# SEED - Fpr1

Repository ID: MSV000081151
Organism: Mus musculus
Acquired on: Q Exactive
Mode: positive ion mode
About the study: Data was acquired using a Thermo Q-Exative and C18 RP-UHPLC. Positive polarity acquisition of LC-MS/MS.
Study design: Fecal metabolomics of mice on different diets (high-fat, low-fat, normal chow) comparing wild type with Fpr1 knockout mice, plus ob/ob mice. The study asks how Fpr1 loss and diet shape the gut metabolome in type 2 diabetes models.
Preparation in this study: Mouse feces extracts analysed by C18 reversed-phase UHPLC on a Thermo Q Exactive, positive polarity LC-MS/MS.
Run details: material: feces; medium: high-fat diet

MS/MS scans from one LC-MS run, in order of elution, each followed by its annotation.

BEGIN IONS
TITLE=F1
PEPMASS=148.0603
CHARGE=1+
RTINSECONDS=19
56.050 3 C3H6N+ (loss of C2H4O4)
84.044 100 C4H6NO+ (loss of CH2O2 + H2O)
84.081 11
85.028 2 C4H5O2+ (loss of CH5NO2)
85.048 3
102.055 31 C4H8NO2+ (loss of CH2O2)
130.050 28 C5H8NO3+ (loss of H2O)
130.086 4
148.060 6 C5H10NO4+ precursor
END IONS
Putatively glutamic acid (C5H9NO4, [M+H]+): NC(CCC(=O)O)C(=O)O

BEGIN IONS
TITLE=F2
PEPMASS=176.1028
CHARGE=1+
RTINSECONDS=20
56.965 8
60.056 11
60.081 15
70.065 83 C4H8N+ (loss of C2H6N2O3)
71.049 15
72.081 7
88.039 8
99.080 16
113.071 63 C5H9N2O+ (loss of CH5NO2)
114.055 13 C5H8NO2+ (loss of CH6N2O)
115.087 21 C5H11N2O+ (loss of CH3NO2)
116.071 20 C5H10NO2+ (loss of CH4N2O)
117.055 8
130.123 23
131.002 10
149.012 41
159.076 100 C6H11N2O3+ (loss of NH3)
167.023 10
END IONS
[M+H]+ of C6H13N3O3. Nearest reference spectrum Citrulline, NC(=O)NCCCC(N)C(=O)O; the fit is partial, so an isomer is as likely.

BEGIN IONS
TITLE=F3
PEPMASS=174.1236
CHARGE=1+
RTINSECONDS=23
57.045 16 C2H5N2+ (loss of C5H11NO2)
70.065 3 C4H8N+ (loss of C3H8N2O2)
71.061 17 C3H7N2+ (loss of C4H9NO2)
72.081 15 C4H10N+ (loss of C3H6N2O2)
86.060 5 C4H8NO+ (loss of C3H8N2O)
86.096 71 C5H12N+ (loss of C2H4N2O2)
87.044 25 C4H7O2+ (loss of C3H9N3)
87.100 8
88.087 3 C3H10N3+ (loss of C4H6O2)
104.071 14 C4H10NO2+ (loss of C3H6N2)
118.086 10 C5H12NO2+ (loss of C2H4N2)
128.951 4
129.102 12 C6H13N2O+ (loss of CH3NO)
132.102 16 C6H14NO2+ (loss of CH2N2)
137.046 4
143.081 6 C6H11N2O2+ (loss of CH5N)
146.961 3
174.124 100 C7H16N3O2+ precursor
END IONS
Ion C7H16N3O2+, likely [M+H]+ of C7H15N3O2; structure open.
Possible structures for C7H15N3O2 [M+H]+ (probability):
- CN=C(NC)NCCCC(=O)O (in silico): 0.12
- other: 0.88

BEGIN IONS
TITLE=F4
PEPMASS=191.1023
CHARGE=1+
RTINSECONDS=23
70.065 12 C4H8N+ (loss of C3H7NO4)
84.044 11 C4H6NO+ (loss of C3H9NO3)
84.081 53 C5H10N+ (loss of C2H5NO4)
85.065 100 C5H9O+ (loss of C2H6N2O3)
86.097 14 C5H12N+ (loss of C2H3NO4)
102.091 22 C5H12NO+ (loss of C2H3NO3)
105.935 13
110.096 13
127.123 42
128.071 49 C6H10NO2+ (loss of CH5NO2)
128.951 54
130.050 27 C5H8NO3+ (loss of C2H7NO)
134.060 16
144.102 13
145.097 19 C6H13N2O2+ (loss of CH2O2)
146.961 37
148.097 18 C6H14NO3+ (loss of HNCO)
173.071 13
END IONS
Ion formula C7H15N2O4+; adduct and structure open.

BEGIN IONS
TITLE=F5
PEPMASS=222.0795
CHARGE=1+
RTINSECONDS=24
85.028 25 C4H5O2+ (loss of C4H11NO2S)
99.044 5 C5H7O2+ (loss of C3H9NO2S)
127.039 6 C6H7O3+ (loss of C2H9NOS)
145.049 100 C6H9O4+ (loss of C2H7NS)
146.053 4
205.053 22 C8H13O4S+ (loss of NH3)
222.079 3 C8H16NO4S+ precursor
END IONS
Ion formula C8H16NO4S+; adduct and structure open.

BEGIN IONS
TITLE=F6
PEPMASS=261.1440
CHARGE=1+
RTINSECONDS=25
72.081 4 C4H10N+ (loss of C7H11NO5)
84.081 9 C5H10N+ (loss of C6H11NO5)
85.028 7 C4H5O2+ (loss of C7H16N2O3)
86.096 100 C5H12N+ (loss of C6H9NO5)
87.100 3
99.044 2
102.055 2 C4H8NO2+ (loss of C7H13NO3)
118.086 3 C5H12NO2+ (loss of C6H9NO3)
129.102 4 C6H13N2O+ (loss of C5H8O4)
130.050 6 C5H8NO3+ (loss of C6H13NO2)
148.060 25 C5H10NO4+ (loss of C6H11NO)
261.145 10 C11H21N2O5+ precursor
END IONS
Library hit: Leu-Glu; C11H20N2O5; [M+H]+; CC(C)CC(N)C(=O)NC(CCC(=O)O)C(=O)O. Stereochemistry is not determined.

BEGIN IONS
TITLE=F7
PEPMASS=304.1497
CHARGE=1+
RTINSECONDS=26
70.065 10 C4H8N+
72.081 72 C4H10N+
84.045 23 C4H6NO+
86.097 25 C5H12N+
96.044 12 C5H6NO+
102.055 29 C4H8NO2+
110.071 23 C5H8N3+ (loss of C7H14O6)
118.086 69 C5H12NO2+ (loss of C7H10N2O4)
124.039 19 C6H6NO2+ (loss of C6H16N2O4)
129.102 26 C6H13N2O+ (loss of C6H9NO5)
133.061 10 C4H9N2O3+ (loss of C8H13NO3)
141.066 90 C6H9N2O2+ (loss of C6H13NO4)
143.118 30 C7H15N2O+ (loss of C5H7NO5)
159.076 100 C6H11N2O3+ (loss of C6H11NO3)
168.077 11 C7H10N3O2+ (loss of C5H12O4)
175.108 19 C7H15N2O3+ (loss of C5H7NO3)
187.071 77 C7H11N2O4+ (loss of C5H11NO2)
285.157 11
END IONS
Ion C12H22N3O6+, likely [M+H]+ of C12H21N3O6; structure open.

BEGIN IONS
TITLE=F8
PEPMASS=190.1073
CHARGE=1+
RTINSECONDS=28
60.045 8 C2H6NO+ (loss of C6H10O3)
75.027 5
84.081 38 C5H10N+ (loss of C3H6O4)
85.065 45 C5H9O+ (loss of C3H7NO3)
86.096 13 C5H12N+ (loss of C3H4O4)
102.091 66 C5H12NO+ (loss of C3H4O3)
121.966 4
128.951 6
144.102 100 C7H14NO2+ (loss of CH2O2)
144.138 13
145.105 4
146.961 4
148.097 25 C6H14NO3+ (loss of C2H2O)
154.086 7 C8H12NO2+ (loss of 2 H2O)
162.055 5
167.977 5
172.097 7 C8H14NO3+ (loss of H2O)
190.107 5 C8H16NO4+ precursor
END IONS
Ion formula C8H16NO4+; adduct and structure open.

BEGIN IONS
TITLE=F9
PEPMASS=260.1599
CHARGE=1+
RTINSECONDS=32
83.060 21 C4H7N2+ (loss of C7H15NO4)
84.044 24 C4H6NO+ (loss of C7H16N2O3)
84.081 9 C5H10N+ (loss of C6H12N2O4)
86.096 100 C5H12N+ (loss of C6H10N2O4)
101.071 5 C4H9N2O+ (loss of C7H13NO3)
120.081 9 C8H10N+ (loss of C3H12N2O4)
129.066 12 C5H9N2O2+ (loss of C6H13NO2)
129.102 7 C6H13N2O+ (loss of C5H9NO3)
132.102 16 C6H14NO2+ (loss of C5H8N2O2)
143.118 48 C7H15N2O+ (loss of C4H7NO3)
147.076 6 C5H11N2O3+ (loss of C6H11NO)
157.134 6 C8H17N2O+ (loss of C3H5NO3)
171.113 13 C8H15N2O2+ (loss of C3H7NO2)
196.144 13 C10H18N3O+ (loss of CH2O2 + H2O)
197.128 41 C10H17N2O2+ (loss of CH5NO2)
237.907 6
242.150 54 C11H20N3O3+ (loss of H2O)
243.133 18 C11H19N2O4+ (loss of NH3)
END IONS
Ion C11H22N3O4+, likely [M+H]+ of C11H21N3O4; structure open.
Possible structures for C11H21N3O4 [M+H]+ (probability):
- Gln-Ile, CCC(C)C(NC(=O)C(N)CCC(N)=O)C(=O)O: 0.13
- Gln-Leu, CC(C)CC(NC(=O)C(N)CCC(N)=O)C(=O)O: 0.04
- other: 0.83

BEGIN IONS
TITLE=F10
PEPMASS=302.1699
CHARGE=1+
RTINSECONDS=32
60.045 14 C2H6NO+
70.065 100 C4H8N+
72.081 21 C4H10N+
84.081 16 C5H10N+
86.096 27 C5H12N+
116.070 5 C5H10NO2+ (loss of C8H14N2O3)
127.050 10 C5H7N2O2+ (loss of C8H17NO3)
129.103 8 C6H13N2O+ (loss of C7H11NO4)
145.050 20 C6H9O4+ (loss of C7H15N3O)
155.045 9 C6H7N2O3+ (loss of C7H17NO2)
157.097 55 C7H13N2O2+ (loss of C6H11NO3)
162.076 28 C6H12NO4+ (loss of C7H12N2O)
172.071 10 C6H10N3O3+ (loss of C7H14O2)
185.092 45 C8H13N2O3+ (loss of C5H11NO2)
202.107 100 C9H16NO4+ (loss of C4H8N2O)
215.139 65 C10H19N2O3+ (loss of C3H5NO2)
240.134 10 C11H18N3O3+ (loss of C2H6O2)
302.169 13 C13H24N3O5+ precursor
END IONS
Ion C13H24N3O5+, likely [M+H]+ of C13H23N3O5; structure open. Class: Carboxylic acids and derivatives.

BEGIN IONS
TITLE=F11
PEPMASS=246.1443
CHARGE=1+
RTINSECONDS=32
70.065 21 C4H8N+ (loss of C6H12N2O4)
72.081 11 C4H10N+ (loss of C6H10N2O4)
84.081 41 C5H10N+ (loss of C5H10N2O4)
86.096 100 C5H12N+ (loss of C5H8N2O4)
87.055 16 C3H7N2O+ (loss of C7H13NO3)
100.075 6
110.024 5 C5H4NO2+ (loss of C5H16N2O2)
120.081 19 C8H10N+ (loss of C2H10N2O4)
129.102 9 C6H13N2O+ (loss of C4H7NO3)
132.102 19 C6H14NO2+ (loss of C4H6N2O2)
141.102 25 C7H13N2O+ (loss of C3H7NO3)
143.118 89 C7H15N2O+ (loss of C3H5NO3)
166.086 41 C9H12NO2+ (loss of CH8N2O2)
171.113 18
187.108 27 C8H15N2O3+ (loss of C2H5NO)
200.140 6 C9H18N3O2+ (loss of CH2O2)
212.092 46
229.118 20 C10H17N2O4+ (loss of NH3)
END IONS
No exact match. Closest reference: aspartylleucine, CC(C)CC(NC(=O)C(N)CC(=O)O)C(=O)O ([M+H]+ 247.1288), shifted by -0.9840 (+HN -O). Ion C10H20N3O4+, neutral C10H19N3O4. The link is tentative.

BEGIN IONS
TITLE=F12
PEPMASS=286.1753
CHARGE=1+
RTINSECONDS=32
70.065 100 C4H8N+
72.081 24 C4H10N+
84.081 13 C5H10N+
86.096 26 C5H12N+
112.087 6 C5H10N3+ (loss of C8H14O4)
118.086 2
129.102 8 C6H13N2O+ (loss of C7H11NO3)
141.102 20 C7H13N2O+ (loss of C6H11NO3)
147.113 2
169.097 22 C8H13N2O2+ (loss of C5H11NO2)
173.092 19 C7H13N2O3+ (loss of C6H11NO)
183.150 5 C10H19N2O+ (loss of C3H5NO3)
198.149 2
215.139 52 C10H19N2O3+ (loss of C3H5NO)
216.143 2
244.166 3
258.157 5
286.177 15 C13H24N3O4+ precursor
END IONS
Ion C13H24N3O4+, likely [M+H]+ of C13H23N3O4; structure open. Class: Carboxylic acids and derivatives.
Possible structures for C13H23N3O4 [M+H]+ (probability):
- Ala-Val-Pro, CC(N)C(=O)NC(C(=O)N1CCCC1C(=O)O)C(C)C: 0.30
- other: 0.70

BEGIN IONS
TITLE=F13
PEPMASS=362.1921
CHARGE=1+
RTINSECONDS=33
70.065 7 C4H8N+
74.060 5 C3H8NO+
84.044 7 C4H6NO+
86.096 100 C5H12N+
87.100 2
102.055 18 C4H8NO2+
120.065 23 C4H10NO3+
130.050 3
185.092 4
197.129 8 C10H17N2O2+ (loss of C5H11NO5)
213.087 13 C9H13N2O4+ (loss of C6H15NO3)
215.139 56 C10H19N2O3+ (loss of C5H9NO4)
231.097 17 C9H15N2O5+ (loss of C6H13NO2)
243.134 30 C11H19N2O4+ (loss of C4H9NO3)
249.108 2
326.171 5 C15H24N3O5+ (loss of 2 H2O)
344.182 4 C15H26N3O6+ (loss of H2O)
END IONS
Ion C15H28N3O7+, likely [M+H]+ of C15H27N3O7; structure open.
Possible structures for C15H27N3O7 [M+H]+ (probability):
- Ile-Glu-Thr, CCC(C)C(N)C(=O)NC(CCC(=O)O)C(=O)NC(C(=O)O)C(C)O: 0.25
- Leu-Glu-Thr, CC(C)CC(N)C(=O)NC(CCC(=O)O)C(=O)NC(C(=O)O)C(C)O: 0.05
- other: 0.70

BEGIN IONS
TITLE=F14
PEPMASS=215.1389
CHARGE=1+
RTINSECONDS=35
55.055 4 C4H7+ (loss of C6H12N2O3)
70.065 45 C4H8N+ (loss of C6H11NO3)
72.081 52 C4H10N+ (loss of C6H9NO3)
84.081 16 C5H10N+ (loss of C5H9NO3)
84.960 16
86.096 23 C5H12N+ (loss of C5H7NO3)
102.091 3
102.970 4
116.071 100 C5H10NO2+ (loss of C5H9NO)
129.102 5 C6H13N2O+ (loss of C4H6O2)
157.026 12
166.936 3
169.134 4
176.939 13
180.144 3
192.949 11
198.076 5
215.139 14 C10H19N2O3+ precursor
END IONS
Level 3: C10H18N2O3 | [M+H]+ | Valylproline or isomer | OC(=O)C1CCCN1C(=O)C(N)C(C)C Co-elutes with F10, which gives this ion as a fragment: possibly formed in the source.

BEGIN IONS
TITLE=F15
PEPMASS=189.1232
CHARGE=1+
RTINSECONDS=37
86.096 100 C5H12N+ (loss of C3H5NO3)
132.102 66 C6H14NO2+ (loss of C2H3NO)
133.105 2
143.118 42 C7H15N2O+ (loss of CH2O2)
189.123 3 C8H17N2O3+ precursor
END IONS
Ion C8H17N2O3+, likely [M+H]+ of C8H16N2O3; structure open.
Possible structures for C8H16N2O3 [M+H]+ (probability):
- Gly-Ile, CCC(C)C(NC(=O)CN)C(=O)O: 0.16
- Gly-Leu, CC(C)CC(NC(=O)CN)C(=O)O: 0.12
- other: 0.72

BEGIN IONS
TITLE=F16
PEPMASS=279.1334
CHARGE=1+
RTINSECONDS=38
70.065 23 C4H8N+ pyrrolinium (proline/pyrrolidine immonium)
84.081 4 C5H10N+ (loss of C9H9NO4)
86.096 11 C5H12N+ (loss of C9H7NO4)
91.054 4 C7H7+ benzyl/tropylium
114.055 4 C5H8NO2+ (*N1CCCC1C(=O)O)
116.071 97 C5H10NO2+ (*N1CCCC1C(=O)O)
117.074 2
119.049 4 C8H7O+ (loss of C6H12N2O3)
121.065 2 C8H9O+ (loss of C6H10N2O3)
129.102 3
136.076 100 C8H10NO+ tyrosine immonium
137.079 4
147.044 4 C9H7O2+ (loss of C5H12N2O2)
149.023 5 C8H5O3+ (loss of C6H14N2O)
244.166 2
262.108 3 C14H16NO4+ (loss of NH3)
279.133 15 C14H19N2O4+ precursor
END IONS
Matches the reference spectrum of tyrosyl-proline. Formula C14H18N2O4, ion [M+H]+, structure NC(Cc1ccc(O)cc1)C(=O)N1CCCC1C(=O)O.

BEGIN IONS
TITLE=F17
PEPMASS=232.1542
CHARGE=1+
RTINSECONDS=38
60.081 10 C3H10N+ (loss of C8H12O4)
85.028 100 C4H5O2+ (loss of C7H17NO2)
86.032 2
86.096 26
87.100 2
144.102 3 C7H14NO2+ (loss of C4H8O2)
173.081 18 C8H13O4+ (loss of C3H9N)
232.154 36 C11H22NO4+ precursor
END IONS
CAR 4:0, C11H22NO4, [M]+ (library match).

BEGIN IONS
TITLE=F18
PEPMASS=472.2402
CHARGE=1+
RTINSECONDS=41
53.924 3
70.065 100 C4H8N+
79.885 3
86.097 15 C5H12N+
133.061 20 C4H9N2O3+
188.054 5
199.108 46 C9H15N2O3+
215.139 22 C10H19N2O3+
227.103 63 C10H15N2O4+
229.118 9 C10H17N2O4+
230.996 4
246.144 5 C10H20N3O4+
310.217 4
340.186 4 C16H26N3O5+ (loss of C4H8N2O3)
472.243 6 C20H34N5O8+ precursor
END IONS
Ion C20H34N5O8+, likely [M+H]+ of C20H33N5O8; structure open.
Possible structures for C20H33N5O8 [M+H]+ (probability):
- CCC(C)C(NC(=O)C(CCC(=O)O)NC(=O)C1CCCN1)C(=O)NC(CC(N)=O)C(=O)O (in silico): 0.08
- CC(C)CC(NC(=O)C(CCC(=O)O)NC(=O)C1CCCN1)C(=O)NC(CC(N)=O)C(=O)O (in silico): 0.07
- other: 0.85

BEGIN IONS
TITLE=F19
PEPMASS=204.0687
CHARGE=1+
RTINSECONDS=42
58.995 6 C2H3S+ (loss of C6H11NO3)
73.065 7 C4H9O+ (loss of C4H5NO2S)
82.065 41 C5H8N+ (loss of C3H6O3S)
84.960 5
86.006 15 C3H4NS+ (loss of C5H10O3)
86.096 6 C5H12N+ (loss of C3H2O3S)
86.990 5 C3H3OS+ (loss of C5H11NO2)
105.001 9 C3H5O2S+ (loss of C5H9NO)
128.950 7
132.012 15 C4H6NO2S+ (loss of C4H8O)
139.982 7
140.053 33 C7H10NS+ (loss of CH2O2 + H2O)
146.961 4
163.940 11
181.951 6
186.058 100 C8H12NO2S+ (loss of H2O)
187.061 4
204.069 34 C8H14NO3S+ precursor
END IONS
Ion formula C8H14NO3S+; adduct and structure open.

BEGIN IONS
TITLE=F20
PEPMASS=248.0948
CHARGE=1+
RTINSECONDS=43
79.054 15 C6H7+ (loss of C4H11NO4S)
83.049 19 C5H7O+ (loss of C5H11NO3S)
84.960 7
86.097 3
95.049 8 C6H7O+ (loss of C4H11NO3S)
107.049 84 C7H7O+ (loss of C3H11NO3S)
109.029 9 C6H5O2+ (loss of C4H13NO2S)
111.044 3
125.060 16 C7H9O2+ (loss of C3H9NO2S)
135.044 44 C8H7O2+ (loss of C2H11NO2S)
143.016 9 C6H7O2S+ (loss of C4H11NO2)
153.055 35 C8H9O3+ (loss of C2H9NOS)
171.065 60 C8H11O4+ (loss of C2H7NS)
192.911 6
224.928 8
231.068 100 C10H15O4S+ (loss of NH3)
232.073 6
248.096 12 C10H18NO4S+ precursor
END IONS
Ion formula C10H18NO4S+; adduct and structure open.

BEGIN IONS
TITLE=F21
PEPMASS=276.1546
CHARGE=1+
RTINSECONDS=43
51.033 5
57.941 5
60.045 44 C2H6NO+
70.065 30 C4H8N+
72.081 7 C4H10N+
84.081 15 C5H10N+ (loss of C6H12N2O5)
86.096 100 C5H12N+ (loss of C6H10N2O5)
113.964 8
117.066 36 C4H9N2O2+ (loss of C7H13NO3)
120.081 10 C8H10N+ (loss of C3H12N2O5)
129.102 10 C6H13N2O+ (loss of C5H9NO4)
130.106 10
132.102 74 C6H14NO2+ (loss of C5H8N2O3)
143.118 30 C7H15N2O+ (loss of C4H7NO4)
145.061 37 C5H9N2O3+ (loss of C6H13NO2)
159.871 6
189.124 43 C8H17N2O3+ (loss of C3H5NO2)
253.881 41
END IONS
Ion C11H22N3O5+, likely [M+H]+ of C11H21N3O5; structure open. Class: Carboxylic acids and derivatives.
Possible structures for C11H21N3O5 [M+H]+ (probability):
- Ser-Gly-Leu, CC(C)CC(NC(=O)CNC(=O)C(N)CO)C(=O)O: 0.45
- Ser-Gly-Ile, CCC(C)C(NC(=O)CNC(=O)C(N)CO)C(=O)O: 0.05
- other: 0.50

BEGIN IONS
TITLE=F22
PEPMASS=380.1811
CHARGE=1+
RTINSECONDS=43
67.006 3
70.065 100 C4H8N+
136.076 19 C8H10NO+
193.059 4
217.118 74 C9H17N2O4+ (loss of C9H9NO2)
233.129 18 C13H17N2O2+ (loss of C5H9NO4)
241.113 4
261.123 6 C14H17N2O3+ (loss of C4H9NO3)
272.154 4
380.181 4 C18H26N3O6+ precursor
END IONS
Ion C18H26N3O6+, likely [M+H]+ of C18H25N3O6; structure open.
Possible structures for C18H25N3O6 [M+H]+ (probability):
- Tyr-Pro-Thr, CC(O)C(NC(=O)C1CCCN1C(=O)C(N)Cc1ccc(O)cc1)C(=O)O: 0.49
- Thr-Pro-Tyr, CC(O)C(N)C(=O)N1CCCC1C(=O)NC(Cc1ccc(O)cc1)C(=O)O: 0.04
- other: 0.47

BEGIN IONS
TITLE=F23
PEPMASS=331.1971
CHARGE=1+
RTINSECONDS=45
70.065 26 C4H8N+
72.081 76 C4H10N+
84.081 7 C5H10N+
86.096 100 C5H12N+
89.071 8 C3H9N2O+
141.102 20 C7H13N2O+ (loss of C7H14N2O4)
149.060 25 C9H9O2+ (loss of C5H18N4O3)
157.134 7 C8H17N2O+ (loss of C6H10N2O4)
169.097 21 C8H13N2O2+ (loss of C6H14N2O3)
183.076 10 C8H11N2O3+ (loss of C6H16N2O2)
185.130 8
185.165 36 C10H21N2O+ (loss of C4H6N2O4)
186.124 72 C8H16N3O2+ (loss of C6H11NO3)
200.103 8 C8H14N3O3+ (loss of C6H13NO2)
213.159 9
214.119 20 C9H16N3O3+ (loss of C5H11NO2)
215.139 9 C10H19N2O3+ (loss of C4H8N2O2)
308.898 11
END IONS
Ion C14H27N4O5+, likely [M+H]+ of C14H26N4O5; structure open.

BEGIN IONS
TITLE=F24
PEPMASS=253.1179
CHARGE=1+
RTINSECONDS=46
60.045 68 C2H6NO+ (loss of C10H11NO3)
70.065 7 C4H8N+ (loss of C8H9NO4)
71.086 3 C5H11+ (loss of C7H6N2O4)
72.081 2 C4H10N+ (loss of C8H7NO4)
85.101 2
87.055 2 C3H7N2O+ (loss of C9H10O3)
119.049 2
120.081 79 C8H10N+ phenylalanine immonium
121.084 2
136.076 3 C8H10NO+ (loss of C4H7NO3)
144.082 2 C10H10N+ (loss of C2H7NO4)
162.091 3 C10H12NO+ (loss of C2H5NO3)
166.086 100 C9H12NO2+ (*NC(Cc1ccccc1)C(=O)O)
167.089 3
195.057 2
207.113 26 C11H15N2O2+ (loss of CH2O2)
235.108 6 C12H15N2O3+ (loss of H2O)
253.117 16 C12H17N2O4+ precursor
END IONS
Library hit: Ser-phe; C12H16N2O4; [M+H]+; O=C(O)C(Cc1ccccc1)NC(=O)C(N)CO.

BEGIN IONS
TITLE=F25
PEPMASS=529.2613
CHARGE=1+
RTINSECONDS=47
70.065 100 C4H8N+
72.081 4 C4H10N+
86.097 23 C5H12N+
95.090 3
102.055 3
103.133 3
173.056 4
190.083 7 C6H12N3O4+
197.129 6 C10H17N2O2+
199.108 48 C9H15N2O3+
217.118 5 C9H17N2O4+
225.124 4
227.103 67
228.134 7 C10H18N3O3+
303.166 4
340.188 13 C16H26N3O5+ (loss of C6H11N3O4)
496.876 3
529.263 5 C22H37N6O9+ precursor
END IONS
Ion C22H37N6O9+, likely [M+H]+ of C22H36N6O9; structure open.

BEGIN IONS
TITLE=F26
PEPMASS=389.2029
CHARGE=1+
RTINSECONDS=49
70.065 11 C4H8N+
83.061 29 C4H7N2+
84.044 57 C4H6NO+
86.096 100 C5H12N+
102.055 16 C4H8NO2+
129.066 23 C5H9N2O2+
132.102 91 C6H14NO2+
167.081 16 C8H11N2O2+
195.076 17 C9H11N2O3+ (loss of C7H18N2O4)
197.128 11 C10H17N2O2+ (loss of C6H12N2O5)
212.103 56 C9H14N3O3+ (loss of C7H15NO4)
213.087 13 C9H13N2O4+ (loss of C7H16N2O3)
230.113 5 C9H16N3O4+ (loss of C7H13NO3)
240.098 36 C10H14N3O4+ (loss of C6H15NO3)
241.081 20
243.134 13 C11H19N2O4+ (loss of C5H10N2O3)
258.109 14 C10H16N3O5+ (loss of C6H13NO2)
371.193 48 C16H27N4O6+ (loss of H2O)
END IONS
Ion C16H29N4O7+, likely [M+H]+ of C16H28N4O7; structure open. Class: Carboxylic acids and derivatives.
Possible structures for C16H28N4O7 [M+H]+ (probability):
- Gln-Glu-Leu, CC(C)CC(NC(=O)C(CCC(=O)O)NC(=O)C(N)CCC(N)=O)C(=O)O: 0.34
- Gln-Glu-Ile, CCC(C)C(NC(=O)C(CCC(=O)O)NC(=O)C(N)CCC(N)=O)C(=O)O: 0.09
- Glu-Gln-Leu, CC(C)CC(NC(=O)C(CCC(N)=O)NC(=O)C(N)CCC(=O)O)C(=O)O: 0.08
- other: 0.49

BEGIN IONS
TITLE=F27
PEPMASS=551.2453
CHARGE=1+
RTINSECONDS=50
70.029 4
70.065 47 C4H8N+
87.055 47 C3H7N2O+
136.076 11 C8H10NO+
167.083 3
178.087 3
187.108 100 C8H15N2O3+
197.092 3
223.108 47 C11H15N2O3+
224.110 2
225.087 4 C10H13N2O4+
251.102 10 C12H15N2O4+
266.113 3
267.097 13 C12H15N2O5+
283.140 3
284.124 4 C12H18N3O5+
301.151 13 C12H21N4O5+
365.145 4 C16H21N4O6+ (loss of C8H14N2O3)
END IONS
Ion C24H35N6O9+, likely [M+H]+ of C24H34N6O9; structure open. Class: Polypeptides.
Possible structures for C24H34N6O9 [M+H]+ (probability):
- CC(NC(=O)C1CCCN1C(=O)C(CC(N)=O)NC(=O)C(Cc1ccc(O)cc1)NC(=O)C(N)CO)C(=O)O (in silico): 0.21
- other: 0.79

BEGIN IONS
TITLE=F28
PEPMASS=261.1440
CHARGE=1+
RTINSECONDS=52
69.070 4
70.065 2
84.044 28 C4H6NO+ (loss of C7H15NO4)
86.096 100 C5H12N+ (loss of C6H9NO5)
87.100 2
130.050 14 C5H8NO3+ (loss of C6H13NO2)
132.102 56 C6H14NO2+ (loss of C5H7NO3)
133.105 3
170.117 4
198.112 16 C10H16NO3+ (loss of CH5NO2)
237.908 3
244.118 12 C11H18NO5+ (loss of NH3)
261.146 12 C11H21N2O5+ precursor
END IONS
Ion formula C11H21N2O5+; adduct and structure open. May be an in-source fragment.

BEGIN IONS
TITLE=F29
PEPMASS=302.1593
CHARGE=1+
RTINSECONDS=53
60.081 13 C3H10N+
70.065 24 C4H8N+
72.081 10 C4H10N+
85.028 89 C4H5O2+
86.096 48 C5H12N+
95.049 6 C6H7O+
113.060 13 C6H9O2+ (loss of C8H15NO4)
185.165 7
197.080 55 C10H13O4+ (loss of C4H11NO2)
219.882 6
243.087 7 C11H15O6+ (loss of C3H9N)
261.055 23
266.175 6
281.761 6
302.160 100 C14H24NO6+ precursor
END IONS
[M+H]+ of CAR 7:2;O2, C14H23NO6 (rule-based lipid annotation). The places of the oxygens and of any double bond are not determined.
